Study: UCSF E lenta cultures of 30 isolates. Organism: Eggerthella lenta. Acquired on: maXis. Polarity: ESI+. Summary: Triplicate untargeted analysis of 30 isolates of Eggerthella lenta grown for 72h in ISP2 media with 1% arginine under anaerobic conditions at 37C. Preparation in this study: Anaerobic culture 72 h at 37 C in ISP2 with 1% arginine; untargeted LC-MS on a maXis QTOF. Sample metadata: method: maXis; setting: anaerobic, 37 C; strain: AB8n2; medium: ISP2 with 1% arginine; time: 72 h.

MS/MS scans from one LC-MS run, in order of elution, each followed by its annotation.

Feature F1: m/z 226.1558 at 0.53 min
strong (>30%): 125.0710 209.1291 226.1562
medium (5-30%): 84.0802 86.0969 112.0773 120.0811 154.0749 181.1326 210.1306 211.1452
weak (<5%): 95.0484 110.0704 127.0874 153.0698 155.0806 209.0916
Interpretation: C11H20N3O2+; most likely C11H19N3O2 as [M+H]+. No structure assigned. Estimated probability 0.86.
Peak formulas, by exact mass: 84.0802 C5H10N+ | 86.0969 C5H12N+ | 95.0484 C6H7O+ | 120.0811 C8H10N+ | 125.0710 C6H9N2O+ | 127.0874 C6H11N2O+ (loss of C5H9NO) | 154.0749 C7H10N2O2+• | 209.1291 C11H17N2O2+ (loss of NH3) | 226.1562 C11H20N3O2+ precursor
Structure candidates for C11H19N3O2 [M+H]+, most likely first: NCCCCC1NC(=O)C2CCCN2C1=O (0.39) | none of these (0.61)

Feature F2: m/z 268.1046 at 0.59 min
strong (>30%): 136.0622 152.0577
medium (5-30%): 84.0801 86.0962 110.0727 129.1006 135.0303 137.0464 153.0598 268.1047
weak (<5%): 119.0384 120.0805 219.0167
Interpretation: C10H14N5O4+; most likely C10H13N5O4 as [M+H]+. No structure assigned. Estimated probability 0.94.
Peak formulas, by exact mass: 84.0801 C5H10N+ | 120.0805 C8H10N+ | 135.0303 C5H3N4O+ | 136.0622 C5H6N5+ | 137.0464 C5H5N4O+ | 152.0577 C5H6N5O+ | 268.1047 C10H14N5O4+ precursor
Structure candidates for C10H13N5O4 [M+H]+, most likely first: 2'-Deoxyguanosine, N=c1nc(O)c2ncn(C3CC(O)C(CO)O3)c2[nH]1 (0.14) | none of these (0.86)

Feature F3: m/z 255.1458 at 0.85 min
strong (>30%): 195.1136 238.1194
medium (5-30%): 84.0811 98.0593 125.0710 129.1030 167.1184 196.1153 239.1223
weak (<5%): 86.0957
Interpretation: Tentative composition C11H19N4O3+. Estimated probability 0.58.
Peak formulas, by exact mass: 84.0811 C5H10N+ | 86.0957 C5H12N+ | 125.0710 C6H9N2O+ | 129.1030 C6H13N2O+ | 167.1184 C9H15N2O+ (loss of C2H4N2O2) | 195.1136 C10H15N2O2+ (loss of CH4N2O) | 238.1194 C11H16N3O3+ (loss of NH3)

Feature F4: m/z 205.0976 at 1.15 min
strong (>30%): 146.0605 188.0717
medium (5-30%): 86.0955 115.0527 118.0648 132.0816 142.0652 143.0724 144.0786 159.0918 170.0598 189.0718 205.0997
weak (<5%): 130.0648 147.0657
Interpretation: The ion is C11H13N2O2+. Estimated probability 1.00.
Peak formulas, by exact mass: 118.0648 C8H8N+ (loss of C3H5NO2) | 130.0648 C9H8N+ (loss of C2H5NO2) | 132.0816 C9H10N+ (loss of C2H3NO2) | 142.0652 C10H8N+ (loss of CH5NO2) | 146.0605 C9H8NO+ (loss of C2H5NO) | 159.0918 C10H11N2+ (loss of CH2O2) | 170.0598 C11H8NO+ (loss of H2O + NH3) | 188.0717 C11H10NO2+ (loss of NH3) | 205.0997 C11H13N2O2+ precursor

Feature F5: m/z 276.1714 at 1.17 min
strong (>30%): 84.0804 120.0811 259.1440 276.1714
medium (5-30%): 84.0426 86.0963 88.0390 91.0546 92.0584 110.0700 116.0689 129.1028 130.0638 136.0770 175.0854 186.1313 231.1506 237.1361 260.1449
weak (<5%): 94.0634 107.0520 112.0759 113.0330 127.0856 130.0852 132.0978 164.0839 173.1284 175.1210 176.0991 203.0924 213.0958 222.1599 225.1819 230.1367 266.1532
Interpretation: The ion is C15H22N3O2+. Estimated probability 1.00.
Peak formulas, by exact mass: 84.0804 C5H10N+ | 86.0963 C5H12N+ | 88.0390 C3H6NO2+ | 91.0546 C7H7+ | 112.0759 C6H10NO+ | 120.0811 C8H10N+ | 129.1028 C6H13N2O+ | 136.0770 C8H10NO+ | 173.1284 C8H17N2O2+ | 222.1599 C12H20N3O+ (loss of C3H2O) | 231.1506 C14H19N2O+ (loss of CH3NO) | 259.1440 C15H19N2O2+ (loss of NH3) | 276.1714 C15H22N3O2+ precursor
Structure candidates for C15H21N3O2 [M+H]+, most likely first: 3-(4-aminobutyl)-6-benzylpiperazine-2,5-dione, NCCCCC1NC(=O)C(Cc2ccccc2)NC1=O (0.41) | none of these (0.59)

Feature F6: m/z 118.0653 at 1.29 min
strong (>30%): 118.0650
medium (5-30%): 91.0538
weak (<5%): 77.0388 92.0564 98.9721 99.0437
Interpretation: The ion is C8H8N+. Estimated probability 1.00.
Peak formulas, by exact mass: 77.0388 C6H5+ (loss of C2H3N) | 91.0538 C7H7+ (loss of HCN) | 118.0650 C8H8N+ precursor

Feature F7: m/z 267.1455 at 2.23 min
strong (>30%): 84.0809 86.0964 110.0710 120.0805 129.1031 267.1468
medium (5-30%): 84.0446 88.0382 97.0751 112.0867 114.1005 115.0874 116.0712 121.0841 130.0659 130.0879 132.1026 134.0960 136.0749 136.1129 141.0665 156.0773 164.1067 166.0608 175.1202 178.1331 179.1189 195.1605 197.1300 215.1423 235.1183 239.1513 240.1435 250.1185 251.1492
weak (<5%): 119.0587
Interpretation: Tentative composition C12H19N4O3+. Estimated probability 0.76.
Peak formulas, by exact mass: 84.0446 C4H6NO+ | 84.0809 C5H10N+ | 86.0964 C5H12N+ | 110.0710 C5H8N3+ | 112.0867 C5H10N3+ | 115.0874 C5H11N2O+ | 116.0712 C5H10NO2+ | 120.0805 C8H10N+ | 129.1031 C6H13N2O+ | 130.0659 C9H8N+ | 132.1026 C6H14NO2+ | 134.0960 C9H12N+ | 136.1129 C9H14N+ | 141.0665 C6H9N2O2+ | 156.0773 C6H10N3O2+ | 164.1067 C10H14NO+ | 166.0608 C7H8N3O2+ | 175.1202 C6H15N4O2+ (loss of C6H4O) | 178.1331 C10H16N3+ (loss of C2H3NO3) | 179.1189 C10H15N2O+ (loss of C2H4N2O2) | 195.1605 C10H19N4+ (loss of C2O3) | 197.1300 C10H17N2O2+ (loss of C2H2N2O) | 235.1183 C11H15N4O2+ (loss of CH4O) | 239.1513 C11H19N4O2+ (loss of CO) | 250.1185 C12H16N3O3+ (loss of NH3) | 267.1468 C12H19N4O3+ precursor

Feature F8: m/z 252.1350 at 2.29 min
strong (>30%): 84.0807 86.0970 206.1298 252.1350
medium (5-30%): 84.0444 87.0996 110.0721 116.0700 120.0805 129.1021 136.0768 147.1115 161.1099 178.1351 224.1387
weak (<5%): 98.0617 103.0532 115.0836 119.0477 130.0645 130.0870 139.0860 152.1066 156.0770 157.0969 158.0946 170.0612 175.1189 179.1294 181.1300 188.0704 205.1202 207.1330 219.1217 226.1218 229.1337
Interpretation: C12H18N3O3+; most likely C12H17N3O3 as [M+H]+. No structure assigned. Class: Carboxylic acids and derivatives. Estimated probability 0.73.
Peak formulas, by exact mass: 84.0444 C4H6NO+ | 84.0807 C5H10N+ | 86.0970 C5H12N+ | 110.0721 C5H8N3+ | 116.0700 C5H10NO2+ | 120.0805 C8H10N+ | 129.1021 C6H13N2O+ | 130.0645 C9H8N+ | 130.0870 C6H12NO2+ | 136.0768 C8H10NO+ | 139.0860 C7H11N2O+ | 152.1066 C9H14NO+ | 156.0770 C6H10N3O2+ (loss of C6H8O) | 157.0969 C7H13N2O2+ (loss of C5H5NO) | 170.0612 C11H8NO+ (loss of CH10N2O2) | 178.1351 C10H16N3+ (loss of C2H2O3) | 188.0704 C11H10NO2+ (loss of CH8N2O) | 206.1298 C11H16N3O+ (loss of CH2O2) | 224.1387 C11H18N3O2+ (loss of CO) | 252.1350 C12H18N3O3+ precursor

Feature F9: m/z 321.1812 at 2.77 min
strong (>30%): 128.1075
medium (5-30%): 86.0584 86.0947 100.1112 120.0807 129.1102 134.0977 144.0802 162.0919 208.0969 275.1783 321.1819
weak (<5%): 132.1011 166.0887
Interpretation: C17H25N2O4+; most likely C17H24N2O4 as [M+H]+. No structure assigned. Estimated probability 0.91.
Peak formulas, by exact mass: 120.0807 C8H10N+ | 128.1075 C7H14NO+ | 132.1011 C6H14NO2+ | 134.0977 C9H12N+ | 144.0802 C10H10N+ | 162.0919 C10H12NO+ | 208.0969 C11H14NO3+ | 321.1819 C17H25N2O4+ precursor
Structure candidates for C17H24N2O4 [M+H]+, most likely first: CC(=O)NC(CC(C)C)C(=O)NC(Cc1ccccc1)C(=O)O (0.14) | none of these (0.86)

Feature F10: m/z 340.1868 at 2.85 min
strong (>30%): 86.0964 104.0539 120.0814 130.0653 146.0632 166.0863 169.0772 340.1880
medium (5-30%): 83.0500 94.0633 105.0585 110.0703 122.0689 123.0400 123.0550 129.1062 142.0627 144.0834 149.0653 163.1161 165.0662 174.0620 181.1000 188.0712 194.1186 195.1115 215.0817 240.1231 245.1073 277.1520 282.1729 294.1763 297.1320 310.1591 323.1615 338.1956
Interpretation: The ion is C16H26N3O5+. Class: Carboxylic acids and derivatives. Estimated probability 0.93.
Peak formulas, by exact mass: 83.0500 C5H7O+ | 86.0964 C5H12N+ | 120.0814 C8H10N+ | 123.0400 C2H7N2O4+ | 123.0550 C6H7N2O+ | 130.0653 C9H8N+ | 165.0662 C8H9N2O2+ | 166.0863 C9H12NO2+ | 169.0772 C11H9N2+ | 194.1186 C11H16NO2+ | 240.1231 C12H18NO4+ | 323.1615 C16H23N2O5+ (loss of NH3) | 340.1880 C16H26N3O5+ precursor

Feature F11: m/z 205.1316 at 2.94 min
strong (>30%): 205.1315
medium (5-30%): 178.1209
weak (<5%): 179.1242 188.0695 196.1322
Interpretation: The ion is C10H18N2NaO+. Estimated probability 0.94.
Peak formulas, by exact mass: 178.1209 C9H17NNaO+ (loss of HCN) | 205.1315 C10H18N2NaO+ precursor

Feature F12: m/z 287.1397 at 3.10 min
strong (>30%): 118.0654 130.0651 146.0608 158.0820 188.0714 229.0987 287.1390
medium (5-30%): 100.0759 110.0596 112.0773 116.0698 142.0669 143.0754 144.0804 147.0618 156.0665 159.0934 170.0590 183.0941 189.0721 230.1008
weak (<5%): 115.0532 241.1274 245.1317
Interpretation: The ion is C16H19N2O3+. Estimated probability 1.00.
Peak formulas, by exact mass: 100.0759 C5H10NO+ | 110.0596 C6H8NO+ | 116.0698 C5H10NO2+ | 118.0654 C8H8N+ | 130.0651 C9H8N+ | 144.0804 C10H10N+ | 146.0608 C9H8NO+ | 156.0665 C7H10NO3+ | 158.0820 C7H12NO3+ | 188.0714 C11H10NO2+ (loss of C5H9NO) | 229.0987 C13H13N2O2+ (loss of C3H6O) | 287.1390 C16H19N2O3+ precursor

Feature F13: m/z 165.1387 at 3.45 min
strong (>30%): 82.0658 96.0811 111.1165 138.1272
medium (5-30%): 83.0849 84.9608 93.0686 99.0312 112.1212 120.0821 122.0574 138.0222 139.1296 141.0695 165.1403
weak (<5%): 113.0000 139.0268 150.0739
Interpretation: C10H17N2+; most likely C10H16N2 as [M+H]+. No structure assigned. Estimated probability 0.94.
Peak formulas, by exact mass: 82.0658 C5H8N+ (loss of C5H9N) | 83.0849 C6H11+ (loss of C4H6N2) | 96.0811 C6H10N+ (loss of C4H7N) | 111.1165 C8H15+ (loss of C2H2N2) | 138.1272 C9H16N+ (loss of HCN) | 165.1403 C10H17N2+ precursor
Structure candidates for C10H16N2 [M+H]+, most likely first: 2,5-diisocyano-2,5-dimethylhexane, [C-]#[N+]C(C)(C)CCC(C)(C)[N+]#[C-] (0.30) | 1,8-diisocyanooctane, [C-]#[N+]CCCCCCCC[N+]#[C-] (0.15) | 2,2,5,5-tetramethylhexanedinitrile, CC(C)(C#N)CCC(C)(C)C#N (0.11) | 2,5-diisocyano-2,4-dimethylhexane, [C-]#[N+]C(C)C(C)CC(C)(C)[N+]#[C-] (0.05) | none of these (0.39)

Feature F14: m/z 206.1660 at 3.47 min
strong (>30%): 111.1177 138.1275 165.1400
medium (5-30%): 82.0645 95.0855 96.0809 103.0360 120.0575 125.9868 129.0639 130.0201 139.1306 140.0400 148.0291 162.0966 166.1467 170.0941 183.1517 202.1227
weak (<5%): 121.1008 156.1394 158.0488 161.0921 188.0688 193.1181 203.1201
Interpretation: The ion is C12H20N3+. Another ion of the same compound would help confirm this. Estimated probability 0.93.
Peak formulas, by exact mass: 82.0645 C5H8N+ | 95.0855 C7H11+ | 96.0809 C6H10N+ | 111.1177 C8H15+ (loss of C4H5N3) | 121.1008 C9H13+ (loss of C3H7N3) | 138.1275 C9H16N+ (loss of C3H4N2)

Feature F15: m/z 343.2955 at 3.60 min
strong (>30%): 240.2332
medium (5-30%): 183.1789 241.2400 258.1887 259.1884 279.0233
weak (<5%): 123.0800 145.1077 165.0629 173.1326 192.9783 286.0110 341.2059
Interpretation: The ion is C19H39N2O3+. Estimated probability 1.00.
Peak formulas, by exact mass: 123.0800 C8H11O+ | 173.1326 C13H17+ | 240.2332 C15H30NO+

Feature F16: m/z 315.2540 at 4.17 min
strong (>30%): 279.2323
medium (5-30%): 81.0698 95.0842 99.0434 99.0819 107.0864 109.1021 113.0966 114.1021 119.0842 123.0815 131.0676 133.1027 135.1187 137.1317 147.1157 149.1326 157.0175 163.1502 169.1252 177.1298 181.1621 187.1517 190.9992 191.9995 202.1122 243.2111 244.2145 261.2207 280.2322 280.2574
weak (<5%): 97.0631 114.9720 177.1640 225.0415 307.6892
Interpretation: The ion is C18H35O4+. Estimated probability 1.00.
Peak formulas, by exact mass: 81.0698 C6H9+ | 99.0434 C5H7O2+ | 107.0864 C8H11+ | 109.1021 C8H13+ | 113.0966 C7H13O+ | 123.0815 C8H11O+ | 137.1317 C10H17+ | 149.1326 C11H17+ | 243.2111 C18H27+ (loss of H8O4) | 261.2207 C18H29O+ (loss of 3 H2O) | 279.2323 C18H31O2+ (loss of 2 H2O)

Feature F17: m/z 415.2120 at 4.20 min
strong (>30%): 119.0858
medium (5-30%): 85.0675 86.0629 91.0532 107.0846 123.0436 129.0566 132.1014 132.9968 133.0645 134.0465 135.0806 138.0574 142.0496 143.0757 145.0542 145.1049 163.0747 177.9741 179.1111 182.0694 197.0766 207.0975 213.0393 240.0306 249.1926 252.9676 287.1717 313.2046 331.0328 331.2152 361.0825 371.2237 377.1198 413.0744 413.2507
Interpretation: The ion is C24H31O6+. Estimated probability 0.91.
Peak formulas, by exact mass: 119.0858 C9H11+ | 123.0436 C7H7O2+ | 133.0645 C9H9O+ | 135.0806 C9H11O+ | 163.0747 C10H11O2+ | 213.0393 C9H9O6+ | 371.2237 C23H31O4+ (loss of CO2)

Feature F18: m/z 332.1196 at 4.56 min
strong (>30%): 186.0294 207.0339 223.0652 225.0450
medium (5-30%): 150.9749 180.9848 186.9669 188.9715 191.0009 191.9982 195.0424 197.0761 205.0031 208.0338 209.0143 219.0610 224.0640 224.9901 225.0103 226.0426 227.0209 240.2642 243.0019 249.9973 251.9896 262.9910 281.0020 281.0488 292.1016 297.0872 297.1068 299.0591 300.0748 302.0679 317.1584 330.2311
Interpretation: Unassigned.

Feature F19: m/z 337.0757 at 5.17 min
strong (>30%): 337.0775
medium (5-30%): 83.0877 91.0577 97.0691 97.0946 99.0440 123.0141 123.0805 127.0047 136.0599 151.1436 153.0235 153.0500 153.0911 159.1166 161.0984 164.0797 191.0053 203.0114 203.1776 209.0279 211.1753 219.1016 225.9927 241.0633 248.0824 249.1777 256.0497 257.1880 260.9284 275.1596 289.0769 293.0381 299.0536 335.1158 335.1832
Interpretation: Not annotated.

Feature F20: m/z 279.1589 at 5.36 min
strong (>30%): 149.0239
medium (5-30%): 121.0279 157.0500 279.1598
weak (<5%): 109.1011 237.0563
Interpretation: C16H23O4+; most likely C16H22O4 as [M+H]+. No structure assigned. Estimated probability 0.97.
Peak formulas, by exact mass: 109.1011 C8H13+ | 121.0279 C7H5O2+ | 149.0239 C8H5O3+ | 157.0500 C7H9O4+ | 279.1598 C16H23O4+ precursor
Structure candidates for C16H22O4 [M+H]+, most likely first: Dibutyl phthalate, CCCCOC(=O)c1ccccc1C(=O)OCCCC (0.34) | Octyl hydrogen phthalate, CCCCCCCCOC(=O)c1ccccc1C(=O)O (0.04) | Diisobutyl phthalate, CC(C)COC(=O)c1ccccc1C(=O)OCC(C)C (0.03) | none of these (0.59)
